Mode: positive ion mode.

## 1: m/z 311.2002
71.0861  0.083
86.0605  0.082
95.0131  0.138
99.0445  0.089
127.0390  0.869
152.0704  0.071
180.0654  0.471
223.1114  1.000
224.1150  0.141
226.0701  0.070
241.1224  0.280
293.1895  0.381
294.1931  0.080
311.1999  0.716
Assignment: [M+H]+ of C21H26O2: Cannabinol, CCCCCc1cc(O)c2c(c1)OC(C)(C)c1ccc(C)cc1-2, or an isomer much like it. RT 4.4 min.
Fragment ions: m/z 71.0861 C5H11+; m/z 95.0131 C5H3O2+; m/z 99.0445 C5H7O2+; m/z 223.1114 C16H15O+ loss of C5H12O; m/z 241.1224 C16H17O2+ loss of C5H10; m/z 293.1895 C21H25O+ loss of H2O; m/z 311.1999 C21H27O2+ (precursor)
Possible structures for C21H26O2 [M+H]+ (probability): Cannabinol, CCCCCc1cc(O)c2c(c1)OC(C)(C)c1ccc(C)cc1-2 10%; other 90%

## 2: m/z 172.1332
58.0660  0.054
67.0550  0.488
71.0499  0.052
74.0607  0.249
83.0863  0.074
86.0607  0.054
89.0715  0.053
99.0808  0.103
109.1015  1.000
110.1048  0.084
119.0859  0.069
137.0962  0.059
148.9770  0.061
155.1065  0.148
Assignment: The ion is C9H18NO2+. RT 4.3 min.
Fragment ions: m/z 67.0550 C5H7+; m/z 71.0499 C4H7O+; m/z 83.0863 C6H11+ loss of C3H7NO2; m/z 99.0808 C6H11O+ loss of C3H7NO; m/z 109.1015 C8H13+ loss of CH5NO2; m/z 119.0859 C9H11+ loss of 2 H2O + NH3; m/z 137.0962 C9H13O+ loss of H2O + NH3; m/z 155.1065 C9H15O2+ loss of NH3

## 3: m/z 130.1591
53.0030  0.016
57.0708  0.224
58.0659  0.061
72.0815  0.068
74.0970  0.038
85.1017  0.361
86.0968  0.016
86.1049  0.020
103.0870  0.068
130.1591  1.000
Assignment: The ion is C8H20N+. Likely class: Organonitrogen compounds. RT 4.4 min.
Fragment ions: m/z 57.0708 C4H9+ loss of C4H11N; m/z 58.0659 C3H8N+ loss of C5H12; m/z 72.0815 C4H10N+ loss of C4H10; m/z 74.0970 C4H12N+ loss of C4H8; m/z 85.1017 C6H13+ loss of C2H7N; m/z 86.0968 C5H12N+ loss of C3H8; m/z 130.1591 C8H20N+ (precursor)

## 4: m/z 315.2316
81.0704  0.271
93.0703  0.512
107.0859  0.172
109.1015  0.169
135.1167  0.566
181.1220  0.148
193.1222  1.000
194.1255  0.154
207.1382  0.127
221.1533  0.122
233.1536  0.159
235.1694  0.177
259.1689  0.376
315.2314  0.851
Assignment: Likely formula C21H30O2 ([M+H]+, ion C21H31O2+). RT 4.4 min.
Fragment ions: m/z 81.0704 C6H9+; m/z 93.0703 C7H9+; m/z 107.0859 C8H11+; m/z 109.1015 C8H13+; m/z 135.1167 C10H15+; m/z 181.1220 C11H17O2+; m/z 193.1222 C12H17O2+; m/z 207.1382 C13H19O2+; m/z 221.1533 C14H21O2+ loss of C7H10; m/z 233.1536 C15H21O2+ loss of C6H10; m/z 235.1694 C15H23O2+ loss of C6H8; m/z 259.1689 C17H23O2+ loss of C4H8; m/z 315.2314 C21H31O2+ (precursor)
Possible structures for C21H30O2 [M+H]+ (probability): delta9-Tetrahydrocannabinol, CCCCCc1cc(O)c2c(c1)OC(C)(C)C1CCC(C)=CC21 21%; Cannabidiol, C=C(C)C1CCC(C)=CC1c1c(O)cc(CCCCC)cc1O 19%; Isotetrahydrocannabinol, C=C(C)C1CCC2(C)CC1c1c(O)cc(CCCCC)cc1O2 4%; C=C(C)C1CCC=C(C)C1c1c(O)cc(CCCCC)cc1O 4%; CC=CC1CCC(C)=CC1c1c(O)cc(CCCCC)cc1O 4%; other 48%

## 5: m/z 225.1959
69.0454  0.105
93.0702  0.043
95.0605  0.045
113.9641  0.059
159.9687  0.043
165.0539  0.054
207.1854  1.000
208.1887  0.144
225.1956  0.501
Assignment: Likely formula C13H24N2O ([M+H]+, ion C13H25N2O+). RT 4.4 min.
Fragment ions: m/z 69.0454 C3H5N2+; m/z 93.0702 C7H9+; m/z 95.0605 C5H7N2+; m/z 207.1854 C13H23N2+ loss of H2O; m/z 225.1956 C13H25N2O+ (precursor)
Possible structures for C13H24N2O [M+H]+ (probability): 1-(1H-imidazol-2-yl)decan-1-ol, CCCCCCCCCC(O)c1ncc[nH]1 36%; 1-(1H-imidazol-2-yl)decan-2-ol, CCCCCCCCC(O)Cc1ncc[nH]1 12%; CCCCCCCCCC(O)c1cnc[nH]1 (in silico) 4%; other 48%

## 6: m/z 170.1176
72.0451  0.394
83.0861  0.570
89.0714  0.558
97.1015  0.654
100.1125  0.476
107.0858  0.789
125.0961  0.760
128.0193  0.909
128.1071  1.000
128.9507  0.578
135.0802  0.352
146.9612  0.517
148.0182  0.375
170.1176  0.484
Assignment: The ion is C9H16NO2+. RT 4.4 min.
Fragment ions: m/z 72.0451 C3H6NO+ loss of C6H10O; m/z 83.0861 C6H11+ loss of C3H5NO2; m/z 97.1015 C7H13+ loss of C2H3NO2; m/z 100.1125 C6H14N+ loss of C3H2O2; m/z 107.0858 C8H11+ loss of CH5NO2; m/z 125.0961 C8H13O+ loss of CH3NO; m/z 128.1071 C7H14NO+ loss of C2H2O; m/z 135.0802 C9H11O+ loss of H2O + NH3; m/z 170.1176 C9H16NO2+ (precursor)

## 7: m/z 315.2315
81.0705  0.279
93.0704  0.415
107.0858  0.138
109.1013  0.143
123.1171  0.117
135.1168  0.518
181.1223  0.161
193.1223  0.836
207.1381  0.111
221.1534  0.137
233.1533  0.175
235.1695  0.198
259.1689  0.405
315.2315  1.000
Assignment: Likely formula C21H30O2 ([M+H]+, ion C21H31O2+). RT 4.3 min.
Fragment ions: m/z 81.0705 C6H9+; m/z 93.0704 C7H9+; m/z 107.0858 C8H11+; m/z 109.1013 C8H13+; m/z 123.1171 C9H15+; m/z 135.1168 C10H15+; m/z 181.1223 C11H17O2+; m/z 193.1223 C12H17O2+; m/z 207.1381 C13H19O2+; m/z 221.1534 C14H21O2+ loss of C7H10; m/z 233.1533 C15H21O2+ loss of C6H10; m/z 235.1695 C15H23O2+ loss of C6H8; m/z 259.1689 C17H23O2+ loss of C4H8; m/z 315.2315 C21H31O2+ (precursor)
Possible structures for C21H30O2 [M+H]+ (probability): delta9-Tetrahydrocannabinol, CCCCCc1cc(O)c2c(c1)OC(C)(C)C1CCC(C)=CC21 21%; Cannabidiol, C=C(C)C1CCC(C)=CC1c1c(O)cc(CCCCC)cc1O 19%; Isotetrahydrocannabinol, C=C(C)C1CCC2(C)CC1c1c(O)cc(CCCCC)cc1O2 4%; C=C(C)C1CCC=C(C)C1c1c(O)cc(CCCCC)cc1O 4%; CC=CC1CCC(C)=CC1c1c(O)cc(CCCCC)cc1O 4%; other 48%

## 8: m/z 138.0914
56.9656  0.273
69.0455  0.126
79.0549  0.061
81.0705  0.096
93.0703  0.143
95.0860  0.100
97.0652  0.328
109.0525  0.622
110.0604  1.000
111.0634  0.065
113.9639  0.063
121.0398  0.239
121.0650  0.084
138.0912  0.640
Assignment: The ion is C8H12NO+. RT 4.4 min.
Fragment ions: m/z 79.0549 C6H7+ loss of C2H5NO; m/z 81.0705 C6H9+ loss of C2H3NO; m/z 93.0703 C7H9+ loss of CH3NO; m/z 95.0860 C7H11+ loss of HNCO; m/z 97.0652 C6H9O+ loss of C2H3N; m/z 109.0525 C6H7NO+•; m/z 110.0604 C6H8NO+ loss of C2H4; m/z 121.0650 C8H9O+ loss of NH3; m/z 138.0912 C8H12NO+ (precursor)

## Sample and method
Study organism: Water
Material: drinking water passive sampler extract
Method: in-house method, reversed-phase LC-HRMS
Accession: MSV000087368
